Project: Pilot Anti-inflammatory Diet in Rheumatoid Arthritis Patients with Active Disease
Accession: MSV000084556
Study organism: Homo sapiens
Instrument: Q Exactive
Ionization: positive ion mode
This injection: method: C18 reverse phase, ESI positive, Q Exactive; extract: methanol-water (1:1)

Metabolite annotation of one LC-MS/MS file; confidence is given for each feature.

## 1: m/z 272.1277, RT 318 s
201.0548:100 C12H9O3+ (C4H9N lost)
272.1279:75 C16H18NO3+ precursor
135.0443:26 C8H7O2+ (C8H11NO lost)
91.0550:9
86.0970:9
98.0604:5 C5H8NO+ (C11H10O2 lost)
143.0491:5 C10H7O+ (C6H11NO2 lost)
115.0546:4 C9H7+ (C7H11NO3 lost)
173.0601:4 C11H9O2+ (C5H9NO lost)
230.1396:4
Call: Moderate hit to Piperyline, C1CCN(C(=O)C=CC=Cc2ccc3c(c2)OCO3)C1; C16H17NO3 as [M+H]+. The formula is firmer than the structure.

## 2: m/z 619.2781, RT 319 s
334.1416:100 C19H21NNaO3+
308.1259:91 C17H19NNaO3+
619.2784:39 C36H40N2NaO6+ precursor
Call: Likely formula C36H40N2O6 ([M+Na]+, ion C36H40N2NaO6+). Likely class: Benzodioxoles. This ion alone may not settle the call.

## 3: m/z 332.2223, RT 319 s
135.0442:100 C8H7O2+ (C12H23NO lost)
74.0971:44 C4H12N+
332.2219:16 C20H30NO3+ precursor
57.0707:11 C4H9+
210.1854:7 C13H24NO+ (C7H6O2 lost)
86.0970:6 C5H12N+
69.0706:4 C5H9+
241.1225:4
72.0815:4
175.0756:2
Call: Composition C20H30NO3+; not identified further.

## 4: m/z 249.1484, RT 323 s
136.0885:100 C9H12O+•
181.0864:92 C10H13O3+ (C5H8 lost)
107.0860:74 C8H11+ (C7H10O3 lost)
164.0835:52 C10H12O2+•
249.1489:52 C15H21O3+ precursor
122.1094:38
171.1171:38 C13H15+ (C2H6O3 lost)
189.1276:37 C13H17O+ (C2H4O2 lost)
121.0650:34 C8H9O+ (C7H12O2 lost)
108.0939:32
Call: Composition C15H21O3+; not identified further.

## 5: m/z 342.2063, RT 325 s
342.2064:100 C21H28NO3+ precursor
86.0970:95 C5H12N+ (*N1CCCCC1)
135.0442:91 C8H7O2+
229.1224:62 C15H17O2+ (*C=CCCCCC=Cc1ccc2c(c1)OCO2)
112.0761:32 C6H10NO+ (*C(=O)N1CCCCC1)
161.0598:16 C10H9O2+ (*CC=Cc1ccc2c(c1)OCO2)
131.0493:13 C9H7O+
69.0706:12 C5H9+
98.0969:12 C6H12N+
84.0814:11 C5H10N+ tetrahydropyridinium (piperidine type)
Call: Neutral formula C21H27NO3 ([M+H]+); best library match Pipernonaline, SMILES O=C(C=CCCCCC=Cc1ccc2c(c1)OCO2)N1CCCCC1. Class: Organoheterocyclic compounds / Benzodioxoles.

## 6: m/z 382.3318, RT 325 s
364.3214:100 C23H42NO2+ (H2O lost)
86.0971:94 C5H12N+
346.3104:68 C23H40NO+ (2 H2O lost)
382.3315:22 C23H44NO3+ precursor
112.0760:21 C6H10NO+
81.0705:20 C6H9+
69.0706:16 C5H9+
121.1018:9 C9H13+
341.1942:8
93.0704:7 C7H9+
Call: Likely formula C23H43NO3 ([M+H]+, ion C23H44NO3+).

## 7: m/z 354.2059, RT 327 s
187.0755:100 C12H11O2+ (C10H17NO lost)
157.0650:47 C11H9O+ (C11H19NO2 lost)
354.2044:38 C22H28NO3+ precursor
129.0701:23 C10H9+
135.0441:17 C8H7O2+
57.0707:6 C4H9+
322.1090:6
128.1072:5 C7H14NO+
98.0605:5 C5H8NO+
167.1305:5
Call: Composition C22H28NO3+; not identified further. Likely class: Benzodioxoles.

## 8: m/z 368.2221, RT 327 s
368.2218:100 C23H30NO3+ precursor
86.0971:77 C5H12N+
112.0761:56 C6H10NO+
255.1379:28 C17H19O2+ (C6H11NO lost)
135.0441:28 C8H7O2+
69.0706:13 C5H9+
133.1013:12 C10H13+
246.1857:5 C16H24NO+ (C7H6O2 lost)
91.0544:3 C7H7+
173.0600:3
Call: Composition C23H30NO3+; not identified further. Likely class: Benzodioxoles.

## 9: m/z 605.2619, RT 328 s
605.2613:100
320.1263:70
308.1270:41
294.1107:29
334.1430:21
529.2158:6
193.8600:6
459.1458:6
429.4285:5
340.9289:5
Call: No annotation.

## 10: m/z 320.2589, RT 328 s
121.0651:100 C8H9O+ (C12H25NO lost)
320.2587:90 C20H34NO2+ precursor
138.0914:34 C8H12NO+ (C12H22O lost)
107.0497:25
72.0815:18
57.0707:11 C4H9+
98.0607:7
85.1018:7 C6H13+
81.0705:7 C6H9+
112.0762:6
Call: [M+H]+ of C20H33NO2; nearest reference CCCCCCCCCCCC(=O)NCCc1ccc(O)cc1, or a close isomer. Chain, branch and double-bond positions are not determined.

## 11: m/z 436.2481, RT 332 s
286.1439:100 C17H20NO3+ (C10H14O lost)
201.0547:55 C12H9O3+
436.2480:39 C27H34NO4+ precursor
161.0592:27 C10H9O2+
112.0760:22 C6H10NO+
86.0970:18 C5H12N+
351.1597:17 C22H23O4+ (C5H11N lost)
135.0444:13 C8H7O2+
418.2391:9 C27H32NO3+ (H2O lost)
69.0707:7 C5H9+
Call: Composition C27H34NO4+; not identified further.

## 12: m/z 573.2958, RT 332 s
112.0761:100 C6H10NO+
135.0442:54 C8H7O2+
86.0971:49 C5H12N+
573.2963:35 C34H41N2O6+ precursor
460.2120:28 C28H30NO5+ (C6H11NO lost)
312.1595:26 C19H22NO3+
69.0706:19 C5H9+
488.2041:17
84.0814:8 C5H10N+
260.1280:7 C15H18NO3+
Call: Likely formula C34H40N2O6 ([M+H]+, ion C34H41N2O6+).
Possible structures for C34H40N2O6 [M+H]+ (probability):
  O=C(C1C=CC(c2ccc3c(c2)OCO3)C(C(=O)N2CCCCC2)C1CCc1ccc2c(c1)OCO2)N1CCCCC1: 30%
  O=C(C=CC1C(CCc2ccc3c(c2)OCO3)C(C(=O)N2CCCCC2)C1c1ccc2c(c1)OCO2)N1CCCCC1: 11%
  not listed: 59%

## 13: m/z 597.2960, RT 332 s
227.0704:100 C14H11O3+
112.0761:100 C6H10NO+
286.1439:87 C17H20NO3+
312.1595:64 C19H22NO3+
201.0548:59 C12H9O3+
86.0971:43 C5H12N+
169.0649:32 C12H9O+
135.0442:26 C8H7O2+
192.1021:26 C11H14NO2+
69.0706:22 C5H9+
Call: Likely formula C36H40N2O6 ([M+H]+, ion C36H41N2O6+). Likely class: Benzodioxoles.
Possible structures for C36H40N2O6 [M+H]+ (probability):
  O=C(C1C=CC(C=Cc2ccc3c(c2)OCO3)C(C=Cc2ccc3c(c2)OCO3)C1C(=O)N1CCCCC1)N1CCCCC1: 7%
  Pipercyclobutanamide B, O=C(C=CC1C(C=CC=Cc2ccc3c(c2)OCO3)C(C(=O)N2CCCCC2)C1c1ccc2c(c1)OCO2)N1CCCCC1: 5%
  O=C(C=CC1C(C=Cc2ccc3c(c2)OCO3)C(C=Cc2ccc3c(c2)OCO3)C1C(=O)N1CCCCC1)N1CCCCC1: 4%
  O=C(C=CC1C(C=Cc2ccc3c(c2)OCO3)C(C=CC(=O)N2CCCCC2)C1c1ccc2c(c1)OCO2)N1CCCCC1 (in silico): 4%
  not listed: 80%

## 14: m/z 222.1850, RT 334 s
222.1853:100 C14H24NO+ precursor
112.0761:49 C6H10NO+ (C8H14 lost)
86.0970:29 C5H12N+ (C9H12O lost)
69.0706:10 C5H9+ (C9H15NO lost)
84.0815:9 C5H10N+ (C9H14O lost)
95.0859:4 C7H11+ (C7H13NO lost)
109.1016:2
154.1229:2
98.0607:1
137.0964:1
Call: Likely formula C14H23NO ([M+H]+, ion C14H24NO+). Likely class: Piperidines.

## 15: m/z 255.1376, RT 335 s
135.0442:100 C8H7O2+ (C9H12 lost)
255.1382:70 C17H19O2+ precursor
133.1014:34 C10H13+ (C7H6O2 lost)
91.0548:18 C7H7+ (C10H12O2 lost)
185.0600:17 C12H9O2+ (C5H10 lost)
173.0598:16 C11H9O2+ (C6H10 lost)
187.0755:8 C12H11O2+ (C5H8 lost)
227.1066:6 C15H15O2+ (C2H4 lost)
159.0444:5 C10H7O2+ (C7H12 lost)
225.1277:5 C16H17O+ (CH2O lost)
Call: Composition C17H19O2+; not identified further.

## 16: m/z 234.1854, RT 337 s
234.1853:100 C15H24NO+ precursor
135.1170:84 C10H15+ (C5H9NO lost)
57.0707:17 C4H9+ (C11H15NO lost)
74.0970:14 C4H12N+ (C11H12O lost)
133.1014:10 C10H13+ (C5H11NO lost)
161.0960:8 C11H13O+ (C4H11N lost)
67.0551:8 C5H7+ (C10H17NO lost)
93.0702:7 C7H9+ (C8H15NO lost)
107.0858:6 C8H11+ (C7H13NO lost)
211.2030:3
Call: Composition C15H24NO+; not identified further.

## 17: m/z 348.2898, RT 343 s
348.2896:100 C22H38NO2+ precursor
81.0705:60 C6H9+
67.0550:56 C5H7+
142.1591:49 C9H20N+
57.0707:42 C4H9+
95.0861:41 C7H11+
93.0704:41 C7H9+
91.0548:40 C7H7+
79.0549:38 C6H7+
107.0859:34 C8H11+
Call: Composition C22H38NO2+; not identified further.

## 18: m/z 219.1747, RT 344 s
121.1015:100 C9H13+ (C6H10O lost)
219.1745:36 C15H23O+ precursor
83.0498:25 C5H7O+ (C10H16 lost)
201.1639:10 C15H21+ (H2O lost)
93.0704:8 C7H9+ (C8H14O lost)
159.1169:7 C12H15+ (C3H8O lost)
175.1486:6 C13H19+ (C2H4O lost)
161.1325:6 C12H17+ (C3H6O lost)
119.0858:5 C9H11+ (C6H12O lost)
105.0703:5 C8H9+ (C7H14O lost)
Call: Composition C15H23O+; not identified further. Likely class: Prenol lipids.

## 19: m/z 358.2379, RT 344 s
135.0442:100 C8H7O2+
358.2376:34 C22H32NO3+ precursor
86.0970:21 C5H12N+
161.0598:15 C10H9O2+ (C12H23NO lost)
285.1487:14 C18H21O3+ (C4H11N lost)
57.0707:9 C4H9+
81.0705:9 C6H9+
74.0971:8 C4H12N+
95.0861:8 C7H11+
131.0494:7 C9H7O+
Call: Level 3: related to the [M+H]+ ion of guineensine, CC(C)CNC(=O)C=CC=CCCCCCCC=Cc1ccc2c(c1)OCO2, with -C2H2 (-26.0157 Da). That gives C22H31NO3 ([M+H]+). Probably C2H2 fewer; the site is not known. Treat the relationship as a lead only.

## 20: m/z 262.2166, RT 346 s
262.2166:100 C17H28NO+ precursor
112.0760:38 C6H10NO+ (C11H18 lost)
107.0495:30 C7H7O+ (C10H21N lost)
69.0706:11 C5H9+ (C12H19NO lost)
86.0970:10 C5H12N+ (C12H16O lost)
177.1274:9 C12H17O+ (C5H11N lost)
55.0550:8 C4H7+
84.0814:6 C5H10N+ (C12H18O lost)
83.0861:5 C6H11+ (C11H17NO lost)
151.0991:4 C9H13NO+•
Call: Composition C17H28NO+; not identified further. Likely class: Piperidines.

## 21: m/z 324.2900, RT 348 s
62.0609:100 C2H8NO+
324.2907:37 C20H38NO2+ precursor
95.0862:16 C7H11+
306.2779:16
81.0705:16 C6H9+
67.0549:11 C5H7+
109.1017:10 C8H13+
156.0387:8
228.8611:7
83.0866:7 C6H11+
Call: [M+H]+ of NAE 18:2, C20H37NO2 (rule-based lipid annotation).

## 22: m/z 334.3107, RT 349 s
334.3102:100 C22H40NO+ precursor
57.0707:13 C4H9+
81.0705:10 C6H9+
95.0860:10 C7H11+
67.0551:9 C5H7+
83.0861:7 C6H11+
69.0705:7 C5H9+
107.0497:6 C7H7O+
74.0969:6 C4H12N+
109.1015:5 C8H13+
Call: Composition C22H40NO+; not identified further. Likely class: Fatty Acyls.

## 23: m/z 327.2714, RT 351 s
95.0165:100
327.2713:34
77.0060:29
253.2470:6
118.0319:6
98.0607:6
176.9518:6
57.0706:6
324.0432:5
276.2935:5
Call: No annotation.

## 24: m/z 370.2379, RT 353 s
135.0441:100 C8H7O2+
370.2373:89 C23H32NO3+ precursor
86.0970:86 C5H12N+
112.0760:34 C6H10NO+
161.0597:22 C10H9O2+
84.0814:22 C5H10N+
131.0493:20 C9H7O+
69.0706:14 C5H9+
175.0753:11 C11H11O2+ (C12H21NO lost)
98.0968:6 C6H12N+
Call: Level 3: related to the [M+H]+ ion of Piperolein B, O=C(CCCCCCC=Cc1ccc2c(c1)OCO2)N1CCCCC1, with +C2H2 (+26.0157 Da). That gives C23H31NO3 ([M+H]+). Suggests C2H2 more (two carbons and a double bond). The formula is firmer than the structure.

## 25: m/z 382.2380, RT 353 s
135.0441:100 C8H7O2+
382.2344:47 C24H32NO3+ precursor
131.0498:20 C9H7O+
161.0601:17 C10H9O2+
260.2012:11
281.1538:9 C19H21O2+ (C5H11NO lost)
74.0971:9 C4H12N+
57.0706:9 C4H9+
128.1071:8 C7H14NO+
72.0816:7 C4H10N+
Call: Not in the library, but it fragments like guineensine (CC(C)CNC(=O)C=CC=CCCCCCCC=Cc1ccc2c(c1)OCO2) offset by -2.0157 = -H2. Formula C24H31NO3, [M+H]+. The formula is firmer than the structure.

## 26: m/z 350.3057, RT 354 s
350.3055:100 C22H40NO2+ precursor
74.0972:50 C4H12N+
95.0861:50 C7H11+
67.0550:43 C5H7+
81.0705:36 C6H9+
69.0705:36 C5H9+
309.1292:33
93.0703:31 C7H9+
79.0550:29 C6H7+
107.0862:29 C8H11+
Call: Composition C22H40NO2+; not identified further.

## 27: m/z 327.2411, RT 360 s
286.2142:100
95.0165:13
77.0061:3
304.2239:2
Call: No annotation.

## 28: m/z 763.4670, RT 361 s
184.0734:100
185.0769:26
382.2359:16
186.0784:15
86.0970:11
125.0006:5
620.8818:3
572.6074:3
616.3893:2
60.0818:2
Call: Not annotated.

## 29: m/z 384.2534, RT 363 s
135.0442:100 C8H7O2+
384.2534:41 C24H34NO3+ precursor
86.0970:33 C5H12N+
283.1693:13 C19H23O2+ (C5H11NO lost)
161.0598:13 C10H9O2+
131.0493:12 C9H7O+
187.0755:9 C12H11O2+ (C12H23NO lost)
57.0707:8 C4H9+
175.0755:6 C11H11O2+
123.0444:6 C7H7O2+
Call: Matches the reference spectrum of guineensine. Formula C24H33NO3, ion [M+H]+, structure CC(C)CNC(=O)C=CC=CCCCCCCC=Cc1ccc2c(c1)OCO2. Chain isomers are possible. Class: Organoheterocyclic compounds / Benzodioxoles.

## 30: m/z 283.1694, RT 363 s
283.1693:100 C19H23O2+ precursor
135.0442:66 C8H7O2+ (C11H16 lost)
187.0755:46 C12H11O2+ (C7H12 lost)
173.0600:10 C11H9O2+ (C8H14 lost)
135.1170:10 C10H15+ (C9H8O2 lost)
201.0908:10 C13H13O2+ (C6H10 lost)
69.0706:8 C5H9+
157.0650:8 C11H9O+ (C8H14O lost)
79.0548:7 C6H7+
95.0861:7 C7H11+ (C12H12O2 lost)
Call: Composition C19H23O2+; not identified further.

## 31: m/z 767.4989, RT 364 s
384.2533:100 C24H34NO3+
135.0441:66 C8H7O2+
86.0969:21 C5H12N+
283.1702:20 C19H23O2+
161.0596:12 C10H9O2+
173.0591:9 C11H9O2+
384.2070:9
131.0489:7 C9H7O+
187.0741:7
592.7071:7
Call: Composition C48H67N2O6+; not identified further.

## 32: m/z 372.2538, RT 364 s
135.0442:100 C8H7O2+
372.2529:96 C23H34NO3+ precursor
86.0970:91 C5H12N+
84.0814:29 C5H10N+
98.0969:23 C6H12N+
112.0760:21 C6H10NO+
250.2165:9 C16H28NO+ (C7H6O2 lost)
69.0706:8 C5H9+
154.1227:3 C9H16NO+
177.0910:2 C11H13O2+ (C12H21NO lost)
Call: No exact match. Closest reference: Piperolein B, O=C(CCCCCCC=Cc1ccc2c(c1)OCO2)N1CCCCC1 ([M+H]+ 344.2220), shifted by +28.0313 (+C2H4). Likely C23H33NO3, observed as [M+H]+. The link is tentative.

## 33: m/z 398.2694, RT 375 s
135.0442:100 C8H7O2+
398.2683:59 C25H36NO3+ precursor
100.1126:21 C6H14N+
283.1694:17 C19H23O2+ (C6H13NO lost)
161.0597:14 C10H9O2+
187.0754:11 C12H11O2+
131.0493:11 C9H7O+
123.0444:7 C7H7O2+
175.0758:7 C11H11O2+
71.0863:6 C5H11+
Call: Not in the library, but it fragments like guineensine (CC(C)CNC(=O)C=CC=CCCCCCCC=Cc1ccc2c(c1)OCO2) offset by +14.0157 = +CH2. That gives C25H35NO3 ([M+H]+). Likely change: one more CH2 (methylated form or homolog).

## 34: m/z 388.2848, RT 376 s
135.0442:100 C8H7O2+
74.0971:52 C4H12N+
86.0970:25 C5H12N+
388.2811:20 C24H38NO3+ precursor
57.0707:11 C4H9+
266.2479:7
315.1939:5
72.0815:5
177.0915:4 C11H13O2+
163.0750:3 C10H11O2+
Call: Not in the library, but it fragments like guineensine (CC(C)CNC(=O)C=CC=CCCCCCCC=Cc1ccc2c(c1)OCO2) offset by +4.0313 = +H4. Formula C24H37NO3, [M+H]+. The scaffold is a hypothesis.

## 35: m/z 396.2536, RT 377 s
396.2534:100 C25H34NO3+ precursor
135.0442:44 C8H7O2+
98.0969:21 C6H12N+
112.0760:19 C6H10NO+
86.0970:18 C5H12N+
69.0706:8 C5H9+
131.0493:8 C9H7O+
161.0598:8 C10H9O2+
283.1693:6
84.0814:5 C5H10N+
Call: [M+H]+, C25H33NO3, O=C(C=CC=CCCCCCCC=Cc1ccc2c(c1)OCO2)N1CCCCC1, Piperchabamide c [level 2] Chain, branch and double-bond positions are not determined. Belongs to Benzodioxoles.

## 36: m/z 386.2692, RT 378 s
135.0442:100 C8H7O2+
386.2679:81 C24H36NO3+ precursor
72.0815:52 C4H10N+
70.0659:24 C4H8N+
84.0814:19 C5H10N+
86.0971:14 C5H12N+
313.1797:12 C20H25O3+ (C4H11N lost)
98.0606:10 C5H8NO+
161.0598:7 C10H9O2+
264.2325:6 C17H30NO+ (C7H6O2 lost)
Call: Likely formula C24H35NO3 ([M+H]+, ion C24H36NO3+). Likely class: Benzodioxoles.
Possible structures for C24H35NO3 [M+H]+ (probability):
  O=C(CCCCCCCCCCC=Cc1ccc2c(c1)OCO2)N1CCCC1: 52%
  not listed: 48%

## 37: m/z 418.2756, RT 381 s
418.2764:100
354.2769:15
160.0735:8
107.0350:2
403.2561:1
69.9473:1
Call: No annotation.

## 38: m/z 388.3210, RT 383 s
388.3225:100 C25H42NO2+ precursor
135.0442:73 C8H7O2+
86.0970:47 C5H12N+
74.0972:37 C4H12N+
112.0763:23 C6H10NO+
81.0705:14 C6H9+
67.0549:11 C5H7+
93.0703:11 C7H9+
69.0706:9 C5H9+
79.0550:8 C6H7+
Call: Composition C25H42NO2+; not identified further.
